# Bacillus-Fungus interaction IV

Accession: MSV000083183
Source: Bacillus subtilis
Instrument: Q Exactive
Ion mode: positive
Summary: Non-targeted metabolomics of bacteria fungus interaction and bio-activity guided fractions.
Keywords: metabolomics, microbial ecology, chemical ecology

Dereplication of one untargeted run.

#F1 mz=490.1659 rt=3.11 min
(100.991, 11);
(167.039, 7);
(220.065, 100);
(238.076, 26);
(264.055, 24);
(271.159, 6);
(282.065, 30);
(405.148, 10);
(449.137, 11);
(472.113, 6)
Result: Not annotated.

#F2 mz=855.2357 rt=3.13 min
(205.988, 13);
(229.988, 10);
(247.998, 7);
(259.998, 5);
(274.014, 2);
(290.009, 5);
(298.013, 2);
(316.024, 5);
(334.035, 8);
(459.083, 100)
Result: Not annotated.

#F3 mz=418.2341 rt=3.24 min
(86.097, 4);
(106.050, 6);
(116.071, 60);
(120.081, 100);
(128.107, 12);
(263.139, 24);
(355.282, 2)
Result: Likely formula C22H31N3O5 ([M+H]+, ion C22H32N3O5+). Estimated probability 1.00.
Peak formulas, by exact mass: 86.097 C5H12N+; 106.050 C3H8NO3+; 116.071 C5H10NO2+; 120.081 C8H10N+; 128.107 C7H14NO+; 263.139 C14H19N2O3+
Candidates for C22H31N3O5 [M+H]+, with the chance of each: CCC(C)C(NC(C)=O)C(=O)NC(Cc1ccccc1)C(=O)N1CCCC1C(=O)O (in silico) 11%; CC(=O)NC(CC(C)C)C(=O)NC(Cc1ccccc1)C(=O)N1CCCC1C(=O)O (in silico) 10%; not listed 79%
